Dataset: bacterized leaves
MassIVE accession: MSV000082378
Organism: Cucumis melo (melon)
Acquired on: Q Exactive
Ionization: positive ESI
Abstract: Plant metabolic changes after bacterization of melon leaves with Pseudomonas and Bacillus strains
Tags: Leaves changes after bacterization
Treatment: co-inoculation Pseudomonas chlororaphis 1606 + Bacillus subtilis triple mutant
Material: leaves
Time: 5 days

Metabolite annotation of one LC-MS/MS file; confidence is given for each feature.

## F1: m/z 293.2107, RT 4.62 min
[293.2097,36] C18H29O3+ precursor,[275.2006,100] C18H27O2+ (loss of H2O),[189.1121,14],[173.1322,12] C13H17+ (loss of C5H12O3),[163.1119,8] C11H15O+ (loss of C7H14O2),[159.1171,18] C12H15+ (loss of C6H14O3),[149.0963,16] C10H13O+ (loss of C8H16O2),[147.1167,18] C11H15+ (loss of C7H14O3),[145.1015,18] C11H13+ (loss of C7H16O3),[139.1116,13] C9H15O+ (loss of C9H14O2),[137.0962,25] C9H13O+ (loss of C9H16O2),[135.1167,7] C10H15+ (loss of C8H14O3),[133.1012,34] C10H13+ (loss of C8H16O3),[131.0856,15] C10H11+ (loss of C8H18O3),[125.0965,27] C8H13O+ (loss of C10H16O2),[121.1011,28] C9H13+ (loss of C9H16O3),[119.0857,42] C9H11+ (loss of C9H18O3),[109.1011,32] C8H13+ (loss of C10H16O3),[107.0856,100] C8H11+ (loss of C10H18O3),[105.0699,29] C8H9+ (loss of C10H20O3),[97.1012,23] C7H13+ (loss of C11H16O3),[95.0857,33] C7H11+ (loss of C11H18O3),[95.0493,19] C6H7O+ (loss of C12H22O2),[93.0701,37] C7H9+,[91.0542,31] C7H7+,[83.0857,23] C6H11+,[81.0702,36] C6H9+,[79.0544,27] C6H7+
ID: Ion formula C18H29O3+; adduct and structure open.

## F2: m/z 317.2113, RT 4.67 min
[317.2107,88] C20H29O3+ precursor,[299.2018,7] C20H27O2+ (loss of H2O),[243.1371,12],[237.1492,11] C14H21O3+ (loss of C6H8),[207.1382,33] C13H19O2+ (loss of C7H10O),[189.1276,36] C13H17O+ (loss of C7H12O2),[181.0856,5] C10H13O3+ (loss of C10H16),[165.0914,6] C10H13O2+ (loss of C10H16O),[161.0965,13] C11H13O+ (loss of C9H16O2),[153.0545,7] C8H9O3+ (loss of C12H20),[151.0754,65] C9H11O2+ (loss of C11H18O),[149.0965,6] C10H13O+ (loss of C10H16O2),[147.1167,5] C11H15+ (loss of C9H14O3),[145.1012,11] C11H13+ (loss of C9H16O3),[137.0961,81] C9H13O+ (loss of C11H16O2),[135.0806,15] C9H11O+ (loss of C11H18O2),[123.0803,21] C8H11O+ (loss of C12H18O2),[121.1015,6] C9H13+ (loss of C11H16O3),[119.0855,64] C9H11+ (loss of C11H18O3),[109.1012,100] C8H13+,[109.0646,15] C7H9O+,[107.0855,47] C8H11+,[105.0700,6] C8H9+,[95.0855,16] C7H11+,[95.0492,26] C6H7O+,[93.0701,23] C7H9+,[83.0858,6] C6H11+,[81.0700,16] C6H9+
ID: Ion formula C20H29O3+; adduct and structure open.

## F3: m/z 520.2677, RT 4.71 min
[452.9885,1],[445.0562,2],[339.2217,1],[335.2578,100] C21H35O3+ (loss of C3H8NO6P),[287.8385,1],[261.2221,2],[147.1165,1],[135.1171,3],[133.1014,3],[131.0859,2],[123.1168,1],[121.1012,5] C9H13+,[119.0858,2],[109.1006,9] C8H13+,[107.0856,5] C8H11+,[105.0698,1],[98.9848,2],[97.0647,1],[95.0858,17] C7H11+,[93.0702,11] C7H9+,[91.0544,3],[88.0396,3],[83.0856,1],[81.0701,17] C6H9+,[79.0544,8] C6H7+
ID: Ion formula C24H43NO9P+; adduct and structure open.

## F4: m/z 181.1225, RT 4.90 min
[181.1223,32] C11H17O2+ precursor,[163.1118,36] C11H15O+ (loss of H2O),[153.1274,5] C10H17O+ (loss of CO),[145.1012,23] C11H13+ (loss of 2 H2O),[139.0753,3],[135.1168,22] C10H15+ (loss of CH2O2),[135.0804,20] C9H11O+ (loss of C2H6O),[129.9791,3],[127.0753,3],[125.0597,49] C7H9O2+ (loss of C4H8),[121.1012,4] C9H13+ (loss of C2H4O2),[121.0647,4] C8H9O+ (loss of C3H8O),[116.9719,5],[111.9683,7],[111.0805,5] C7H11O+ (loss of C4H6O),[111.0441,100] C6H7O2+ (loss of C5H10),[109.1012,3],[109.0649,5] C7H9O+ (loss of C4H8O),[107.0856,22] C8H11+ (loss of C3H6O2),[105.0698,4] C8H9+ (loss of C3H8O2),[97.0649,7] C6H9O+ (loss of C5H8O),[95.0855,11] C7H11+ (loss of C4H6O2),[95.0493,3],[93.0699,13] C7H9+ (loss of C4H8O2),[85.0649,4],[83.0493,15] C5H7O+ (loss of C6H10O),[81.0701,5] C6H9+ (loss of C5H8O2),[79.0544,3]
ID: Ion formula C11H17O2+; adduct and structure open.

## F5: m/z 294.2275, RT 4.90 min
[288.0050,4],[277.2008,21] C14H29O5+ (loss of NH3),[249.2067,16] C13H29O4+ (loss of CH3NO),[173.1536,81] C10H21O2+ (loss of C4H11NO3),[117.0910,44] C6H13O2+ (loss of C8H19NO3),[115.1118,100] C7H15O+ (loss of C7H17NO4),[97.1011,3],[87.0442,96] C4H7O2+
ID: Ion C14H32NO5+, likely [M+NH4]+ of C14H28O5; structure open.
Ranked candidates for C14H28O5 [M+NH4]+: 2-[2-(2-butoxypropoxy)propoxy]propyl formate, CCCCOC(C)COC(C)COC(C)COC=O 9%; CCCCOCC(C)OCC(C)OCC(C)OC=O (in silico) 7%; CCCCOCCCOCCCOCCCOC=O (in silico) 3%; 2-[2-(2-butan-2-yloxypropoxy)propoxy]propyl formate, CCC(C)OC(C)COC(C)COC(C)COC=O 3%; something else 78%

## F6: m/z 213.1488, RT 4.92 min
[213.1458,2],[195.1378,6] C12H19O2+ (loss of H2O),[181.1224,57] C11H17O2+ (loss of CH4O),[163.1119,32] C11H15O+ (loss of CH6O2),[153.1275,7] C10H17O+ (loss of C2H4O2),[145.1012,22] C11H13+ (loss of CH8O3),[139.0754,5] C8H11O2+ (loss of C4H10O),[137.1325,2],[135.1168,27] C10H15+ (loss of C2H6O3),[135.0805,14] C9H11O+ (loss of C3H10O2),[127.0754,4],[125.0598,22] C7H9O2+ (loss of C5H12O),[123.0805,2],[121.1012,3],[121.0648,2],[113.0598,2],[111.0804,3],[111.0441,100] C6H7O2+ (loss of C6H14O),[109.1013,4],[109.0649,3],[107.0856,16] C8H11+ (loss of C4H10O3),[105.0699,2],[97.0648,2],[95.0856,12] C7H11+ (loss of C5H10O3),[93.0700,8] C7H9+ (loss of C5H12O3),[85.0650,4] C5H9O+ (loss of C7H12O2),[83.0493,5] C5H7O+ (loss of C7H14O2),[81.0701,4]
ID: Ion C12H21O3+, likely [M+H]+ of C12H20O3; structure open.

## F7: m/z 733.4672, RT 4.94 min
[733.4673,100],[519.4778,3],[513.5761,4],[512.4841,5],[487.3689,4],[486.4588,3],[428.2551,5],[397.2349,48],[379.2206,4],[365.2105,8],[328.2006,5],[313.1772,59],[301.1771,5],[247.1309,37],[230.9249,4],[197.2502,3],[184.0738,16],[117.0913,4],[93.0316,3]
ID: Not annotated.

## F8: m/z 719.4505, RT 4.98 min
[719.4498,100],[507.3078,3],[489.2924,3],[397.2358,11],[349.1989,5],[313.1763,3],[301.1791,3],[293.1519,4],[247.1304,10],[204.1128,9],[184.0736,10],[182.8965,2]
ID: Unassigned.
